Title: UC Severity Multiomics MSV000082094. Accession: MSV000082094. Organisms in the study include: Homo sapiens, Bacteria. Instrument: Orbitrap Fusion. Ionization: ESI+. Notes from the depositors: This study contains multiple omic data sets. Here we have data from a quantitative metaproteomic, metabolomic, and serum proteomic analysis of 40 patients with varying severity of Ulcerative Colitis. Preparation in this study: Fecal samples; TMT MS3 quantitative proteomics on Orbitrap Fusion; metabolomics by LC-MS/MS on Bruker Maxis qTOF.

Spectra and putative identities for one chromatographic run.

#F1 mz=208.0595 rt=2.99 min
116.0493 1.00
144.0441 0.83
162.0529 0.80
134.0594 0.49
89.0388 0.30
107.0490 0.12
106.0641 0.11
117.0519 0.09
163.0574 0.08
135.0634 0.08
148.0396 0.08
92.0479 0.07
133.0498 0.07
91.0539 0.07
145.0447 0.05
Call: C10H10NO4+; most likely C10H9NO4 as [M+H]+. No structure assigned.
Fragment ions: 148.0396 = C8H6NO2+; 144.0441 = C9H6NO+; 134.0594 = C8H8NO+; 116.0493 = C8H6N+; 107.0490 = C7H7O+; 106.0641 = C7H8N+; 92.0479 = C6H6N+; 91.0539 = C7H7+; 89.0388 = C7H5+
Chance of each structure for C10H9NO4 [M+H]+: 2-(7-hydroxy-2-oxo-1,3-dihydroindol-3-yl)acetic acid, O=C(O)CC1C(=O)Nc2c(O)cccc21: 14%; 2-(6-hydroxy-2-oxo-1,3-dihydroindol-3-yl)acetic acid, O=C(O)CC1C(=O)Nc2cc(O)ccc21: 5%; 2-(5-hydroxy-2-oxo-1,3-dihydroindol-3-yl)acetic acid, O=C(O)CC1C(=O)Nc2ccc(O)cc21 (in silico): 3%; none of these: 78%

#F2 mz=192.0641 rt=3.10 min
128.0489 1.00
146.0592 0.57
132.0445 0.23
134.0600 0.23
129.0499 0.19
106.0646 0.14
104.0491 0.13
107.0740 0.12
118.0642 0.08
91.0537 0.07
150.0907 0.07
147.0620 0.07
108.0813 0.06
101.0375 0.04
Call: C10H9NO3, [M+H]+: (2-oxo-2,3-dihydro-1H-indol-3-yl)acetic acid or an isomer (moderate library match). O=C(O)CC1C(=O)Nc2ccccc21 Alternative with the same formula: 2-oxo-1,2,3,4-tetrahydroquinoline-4-carboxylic acid (O=C1CC(C(=O)O)c2ccccc2N1).
Fragment ions: 146.0592 = C9H8NO+; 132.0445 = C8H6NO+; 128.0489 = C9H6N+; 118.0642 = C8H8N+; 104.0491 = C7H6N+; 101.0375 = C8H5+; 91.0537 = C7H7+

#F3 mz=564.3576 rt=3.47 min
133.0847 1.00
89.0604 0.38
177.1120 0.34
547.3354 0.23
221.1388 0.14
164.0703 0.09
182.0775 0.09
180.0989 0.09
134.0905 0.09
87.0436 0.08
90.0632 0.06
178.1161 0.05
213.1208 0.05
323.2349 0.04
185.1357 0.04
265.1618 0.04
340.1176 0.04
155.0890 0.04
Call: Formula C24H50O13, ion [M+NH4]+. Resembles dodecaethylene glycol (OCCOCCOCCOCCOCCOCCOCCOCCOCCOCCOCCOCCO) but not peak for peak; possibly an isomer.
Fragment ions: 265.1618 = C12H25O6+; 221.1388 = C10H21O5+; 177.1120 = C8H17O4+; 133.0847 = C6H13O3+; 89.0604 = C4H9O2+; 87.0436 = C4H7O2+

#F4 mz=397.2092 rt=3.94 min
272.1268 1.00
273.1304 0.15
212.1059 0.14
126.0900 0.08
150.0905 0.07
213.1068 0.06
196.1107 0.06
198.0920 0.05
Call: Ion formula C23H29N2O4+; adduct and structure open.
Fragment ions: 272.1268 = C16H18NO3+; 212.1059 = C14H14NO+; 198.0920 = C13H12NO+; 196.1107 = C14H14N+; 150.0905 = C9H12NO+; 126.0900 = C7H12NO+

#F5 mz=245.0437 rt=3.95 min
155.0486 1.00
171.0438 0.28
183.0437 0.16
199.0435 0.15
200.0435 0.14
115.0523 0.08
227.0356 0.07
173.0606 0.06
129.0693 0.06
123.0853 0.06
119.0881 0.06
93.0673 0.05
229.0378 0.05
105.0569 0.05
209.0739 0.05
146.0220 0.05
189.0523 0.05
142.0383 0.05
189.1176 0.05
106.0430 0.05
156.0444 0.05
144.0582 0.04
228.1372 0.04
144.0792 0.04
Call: Ion formula C13H9O5+; adduct and structure open.
Fragment ions: 189.0523 = C11H9O3+; 183.0437 = C12H7O2+; 171.0438 = C11H7O2+; 155.0486 = C11H7O+; 129.0693 = C10H9+

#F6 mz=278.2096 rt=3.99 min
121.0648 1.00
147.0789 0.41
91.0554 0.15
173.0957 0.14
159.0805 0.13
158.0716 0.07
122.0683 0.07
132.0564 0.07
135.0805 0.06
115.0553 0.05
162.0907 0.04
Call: Putatively Venlafaxine (C17H27NO2, [M+H]+): C(CN(C)C)(c1ccc(OC)cc1)C1(O)CCCCC1.
Fragment ions: 147.0789 = C10H11O+; 135.0805 = C9H11O+; 121.0648 = C8H9O+

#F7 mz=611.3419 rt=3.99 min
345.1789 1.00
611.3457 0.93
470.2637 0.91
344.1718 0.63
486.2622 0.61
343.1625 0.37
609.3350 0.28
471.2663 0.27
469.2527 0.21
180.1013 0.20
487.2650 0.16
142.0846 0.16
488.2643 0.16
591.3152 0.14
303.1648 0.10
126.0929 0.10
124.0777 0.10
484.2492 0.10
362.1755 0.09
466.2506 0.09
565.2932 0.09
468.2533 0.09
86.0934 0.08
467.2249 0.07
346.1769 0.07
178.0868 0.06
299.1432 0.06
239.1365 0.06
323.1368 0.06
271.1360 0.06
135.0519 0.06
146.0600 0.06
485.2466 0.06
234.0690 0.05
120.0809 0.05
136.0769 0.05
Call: No annotation.

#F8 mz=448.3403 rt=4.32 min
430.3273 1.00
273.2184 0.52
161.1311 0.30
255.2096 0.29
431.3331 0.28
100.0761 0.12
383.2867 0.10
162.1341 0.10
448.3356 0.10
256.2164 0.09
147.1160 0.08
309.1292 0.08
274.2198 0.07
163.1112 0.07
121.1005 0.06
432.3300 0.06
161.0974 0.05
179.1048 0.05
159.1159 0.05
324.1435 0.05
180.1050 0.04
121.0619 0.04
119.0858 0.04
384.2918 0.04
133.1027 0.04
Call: Ion formula C27H46NO4+; adduct and structure open.
Fragment ions: 448.3356 = C27H46NO4+ (precursor); 430.3273 = C27H44NO3+; 273.2184 = C19H29O+; 255.2096 = C19H27+; 179.1048 = C11H15O2+; 163.1112 = C11H15O+; 161.1311 = C12H17+; 159.1159 = C12H15+; 147.1160 = C11H15+; 121.1005 = C9H13+; 119.0858 = C9H11+; 100.0761 = C5H10NO+

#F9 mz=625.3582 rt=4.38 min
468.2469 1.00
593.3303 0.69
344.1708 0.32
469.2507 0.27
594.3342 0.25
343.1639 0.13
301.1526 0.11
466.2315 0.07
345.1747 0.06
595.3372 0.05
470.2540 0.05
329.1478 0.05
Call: C34H49N4O7+; most likely C34H48N4O7 as [M+H]+. No structure assigned. Class: Tetrapyrroles and derivatives.
Fragment ions: 593.3303 = C33H45N4O6+; 468.2469 = C26H34N3O5+; 466.2315 = C26H32N3O5+; 344.1708 = C16H26NO7+; 343.1639 = C19H23N2O4+; 329.1478 = C18H21N2O4+; 301.1526 = C17H21N2O3+

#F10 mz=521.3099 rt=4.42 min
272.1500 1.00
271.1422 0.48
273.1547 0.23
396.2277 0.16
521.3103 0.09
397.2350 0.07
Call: No annotation.

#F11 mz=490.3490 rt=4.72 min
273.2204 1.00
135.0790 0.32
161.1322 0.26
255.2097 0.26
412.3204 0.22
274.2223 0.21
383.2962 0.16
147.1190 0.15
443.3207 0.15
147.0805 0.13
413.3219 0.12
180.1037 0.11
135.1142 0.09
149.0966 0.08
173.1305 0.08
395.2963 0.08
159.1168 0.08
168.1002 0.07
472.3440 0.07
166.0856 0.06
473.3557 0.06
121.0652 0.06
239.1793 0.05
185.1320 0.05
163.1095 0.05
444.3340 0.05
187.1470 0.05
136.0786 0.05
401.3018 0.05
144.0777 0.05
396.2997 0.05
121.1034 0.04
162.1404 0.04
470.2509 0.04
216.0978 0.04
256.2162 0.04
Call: C29H48NO5+; most likely C29H47NO5 as [M+H]+. No structure assigned.
Fragment ions: 472.3440 = C29H46NO4+; 413.3219 = C24H45O5+; 412.3204 = C27H42NO2+; 401.3018 = C26H41O3+; 273.2204 = C19H29O+; 255.2097 = C19H27+; 239.1793 = C18H23+; 187.1470 = C14H19+; 185.1320 = C14H17+; 173.1305 = C13H17+; 168.1002 = C9H14NO2+; 166.0856 = C9H12NO2+; 161.1322 = C12H17+; 159.1168 = C12H15+; 149.0966 = C10H13O+; 147.0805 = C10H11O+; 135.0790 = C9H11O+; 121.0652 = C8H9O+
Chance of each structure for C29H47NO5 [M+H]+: CC(=O)OC1CC(CO)CNC12OC1CC3C4CCC5CC(O)CCC5(C)C4CCC3(C)C1C2C (in silico): 10%; none of these: 90%

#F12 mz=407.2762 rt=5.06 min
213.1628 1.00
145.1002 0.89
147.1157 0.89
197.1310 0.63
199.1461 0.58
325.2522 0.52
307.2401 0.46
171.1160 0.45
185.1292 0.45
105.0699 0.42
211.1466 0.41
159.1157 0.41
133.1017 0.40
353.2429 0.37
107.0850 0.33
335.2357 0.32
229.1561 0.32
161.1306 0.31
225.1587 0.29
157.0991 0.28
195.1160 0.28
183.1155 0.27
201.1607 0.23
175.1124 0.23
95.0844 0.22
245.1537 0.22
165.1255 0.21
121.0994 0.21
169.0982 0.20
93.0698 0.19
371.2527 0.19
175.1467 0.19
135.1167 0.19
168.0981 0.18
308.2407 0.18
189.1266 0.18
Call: Ion formula C24H39O5+; adduct and structure open.
Fragment ions: 335.2357 = C24H31O+; 325.2522 = C23H33O+; 307.2401 = C23H31+; 245.1537 = C16H21O2+; 229.1561 = C16H21O+; 213.1628 = C16H21+; 211.1466 = C16H19+; 199.1461 = C15H19+; 197.1310 = C15H17+; 195.1160 = C15H15+; 189.1266 = C13H17O+; 183.1155 = C14H15+; 175.1467 = C13H19+; 175.1124 = C12H15O+; 171.1160 = C13H15+; 165.1255 = C11H17O+; 161.1306 = C12H17+; 159.1157 = C12H15+; 147.1157 = C11H15+; 145.1002 = C11H13+; 135.1167 = C10H15+; 133.1017 = C10H13+; 121.0994 = C9H13+; 107.0850 = C8H11+; 105.0699 = C8H9+; 95.0844 = C7H11+; 93.0698 = C7H9+
